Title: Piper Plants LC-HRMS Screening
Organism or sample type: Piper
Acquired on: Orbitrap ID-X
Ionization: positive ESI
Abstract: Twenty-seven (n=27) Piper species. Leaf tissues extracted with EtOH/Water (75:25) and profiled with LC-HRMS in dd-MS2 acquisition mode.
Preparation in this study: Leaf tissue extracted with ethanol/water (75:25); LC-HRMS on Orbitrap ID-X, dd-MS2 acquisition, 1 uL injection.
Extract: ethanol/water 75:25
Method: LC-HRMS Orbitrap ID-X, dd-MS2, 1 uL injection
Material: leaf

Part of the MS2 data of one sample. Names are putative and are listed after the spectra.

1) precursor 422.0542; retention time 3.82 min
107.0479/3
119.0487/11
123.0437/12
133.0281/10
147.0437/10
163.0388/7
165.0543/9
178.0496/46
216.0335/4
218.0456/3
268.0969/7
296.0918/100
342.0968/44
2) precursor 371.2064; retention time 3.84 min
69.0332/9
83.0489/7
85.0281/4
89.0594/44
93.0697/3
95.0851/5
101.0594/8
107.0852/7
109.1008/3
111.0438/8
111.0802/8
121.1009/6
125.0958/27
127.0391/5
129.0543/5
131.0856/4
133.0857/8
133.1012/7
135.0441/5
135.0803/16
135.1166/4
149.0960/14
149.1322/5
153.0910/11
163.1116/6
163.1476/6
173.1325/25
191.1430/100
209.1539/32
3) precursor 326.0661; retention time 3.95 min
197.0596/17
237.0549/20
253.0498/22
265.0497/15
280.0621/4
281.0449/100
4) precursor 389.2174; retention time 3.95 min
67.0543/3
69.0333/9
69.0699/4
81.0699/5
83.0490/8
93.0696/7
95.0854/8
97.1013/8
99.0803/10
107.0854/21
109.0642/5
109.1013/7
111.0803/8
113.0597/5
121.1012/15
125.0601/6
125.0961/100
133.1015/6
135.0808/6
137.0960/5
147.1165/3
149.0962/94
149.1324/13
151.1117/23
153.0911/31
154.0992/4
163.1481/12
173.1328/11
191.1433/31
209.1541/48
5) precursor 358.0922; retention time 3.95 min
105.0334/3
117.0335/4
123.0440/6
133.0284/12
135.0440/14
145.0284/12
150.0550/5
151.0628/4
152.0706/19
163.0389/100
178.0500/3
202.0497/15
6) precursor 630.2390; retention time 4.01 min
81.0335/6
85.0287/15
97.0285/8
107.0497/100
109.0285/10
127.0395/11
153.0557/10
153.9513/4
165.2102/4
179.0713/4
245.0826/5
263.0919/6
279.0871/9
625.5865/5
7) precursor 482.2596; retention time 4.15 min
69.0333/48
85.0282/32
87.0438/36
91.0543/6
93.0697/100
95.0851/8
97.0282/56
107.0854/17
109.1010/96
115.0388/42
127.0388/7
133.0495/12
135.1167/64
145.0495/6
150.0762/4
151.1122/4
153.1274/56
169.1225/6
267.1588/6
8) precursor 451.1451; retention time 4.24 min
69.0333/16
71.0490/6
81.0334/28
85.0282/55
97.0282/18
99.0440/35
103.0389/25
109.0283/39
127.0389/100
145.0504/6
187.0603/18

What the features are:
1 (422.0542): Likely formula C18H15NO9S ([M+H]+, ion C18H16NO9S+). Likely class: Carboxylic acids and derivatives.
Peaks:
  119.0487 C8H7O+
  123.0437 C7H7O2+
  133.0281 C8H5O2+
  147.0437 C9H7O2+
  163.0388 C9H7O3+
  165.0543 C9H9O3+
  178.0496 C9H8NO3+
  268.0969 C16H14NO3+
  296.0918 C17H14NO4+
  342.0968 C18H16NO6+ (SO3 lost)
2 (371.2064): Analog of icariside B5 (CC1=CC(=O)CC(C)(C)C1(O)CCC(C)OC1OC(CO)C(O)C(O)C1O); mass difference -18.0106, -H2O. Ion formula C19H31O7+. The scaffold is a hypothesis.
Peaks:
  69.0332 C4H5O+
  83.0489 C5H7O+
  85.0281 C4H5O2+
  93.0697 C7H9+
  95.0851 C7H11+
  107.0852 C8H11+
  109.1008 C8H13+
  111.0802 C7H11O+
  121.1009 C9H13+
  125.0958 C8H13O+
  127.0391 C6H7O3+
  131.0856 C10H11+
  133.1012 C10H13+
  135.0803 C9H11O+
  149.0960 C10H13O+
  149.1322 C11H17+
  153.0910 C9H13O2+
  163.1476 C12H19+
  173.1325 C13H17+
  191.1430 C13H19O+
  209.1539 C13H21O2+
3 (326.0661): The ion is C17H12NO6+.
Peaks:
  197.0596 C13H9O2+
  237.0549 C15H9O3+ (C2H3NO3 lost)
  253.0498 C15H9O4+ (C2H3NO2 lost)
  265.0497 C16H9O4+ (CH3NO2 lost)
  281.0449 C16H9O5+ (CH3NO lost)
4 (389.2174): Likely formula C19H32O8 ([M+H]+, ion C19H33O8+). Likely class: Fatty Acyls.
Peaks:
  69.0333 C4H5O+
  69.0699 C5H9+
  81.0699 C6H9+
  83.0490 C5H7O+
  93.0696 C7H9+
  95.0854 C7H11+
  97.1013 C7H13+
  99.0803 C6H11O+
  107.0854 C8H11+
  109.0642 C7H9O+
  109.1013 C8H13+
  111.0803 C7H11O+
  113.0597 C6H9O2+
  121.1012 C9H13+
  125.0601 C7H9O2+
  125.0961 C8H13O+
  133.1015 C10H13+
  135.0808 C9H11O+
  137.0960 C9H13O+
  149.0962 C10H13O+
  149.1324 C11H17+
  151.1117 C10H15O+
  153.0911 C9H13O2+
  163.1481 C12H19+
  173.1328 C13H17+
  191.1433 C13H19O+
  209.1541 C13H21O2+
5 (358.0922): Tentative composition C18H16NO7+.
Peaks:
  123.0440 C7H7O2+
  133.0284 C8H5O2+
  135.0440 C8H7O2+
  145.0284 C9H5O2+
  150.0550 C8H8NO2+
  152.0706 C8H10NO2+
  163.0389 C9H7O3+
  202.0497 C11H8NO3+
Ranked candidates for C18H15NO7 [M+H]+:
  O=C(C=Cc1ccc(O)c(O)c1)N=C(Cc1ccc(O)c(O)c1)C(=O)O (in silico) 0.13
  other 0.87
6 (630.2390): Likely formula C28H36O15 ([M+NH4]+, ion C28H40NO15+).
Peaks:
  81.0335 C5H5O+
  85.0287 C4H5O2+
  97.0285 C5H5O2+
  107.0497 C7H7O+
  109.0285 C6H5O2+
  127.0395 C6H7O3+
  263.0919 C14H15O5+
  279.0871 C14H15O6+
7 (482.2596): Likely formula C21H36O11 ([M+NH4]+, ion C21H40NO11+).
Peaks:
  69.0333 C4H5O+
  85.0282 C4H5O2+
  87.0438 C4H7O2+
  91.0543 C7H7+
  93.0697 C7H9+
  95.0851 C7H11+
  97.0282 C5H5O2+
  107.0854 C8H11+
  109.1010 C8H13+
  115.0388 C5H7O3+
  127.0388 C6H7O3+
  133.0495 C5H9O4+
  135.1167 C10H15+
  145.0495 C6H9O4+
  150.0762 C5H12NO4+
  153.1274 C10H17O+
  169.1225 C10H17O2+
8 (451.1451): The ion is C18H27O13+.
Peaks:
  69.0333 C4H5O+
  71.0490 C4H7O+
  81.0334 C5H5O+
  85.0282 C4H5O2+
  97.0282 C5H5O2+
  99.0440 C5H7O2+
  103.0389 C4H7O3+
  109.0283 C6H5O2+
  127.0389 C6H7O3+
  145.0504 C6H9O4+
  187.0603 C8H11O5+
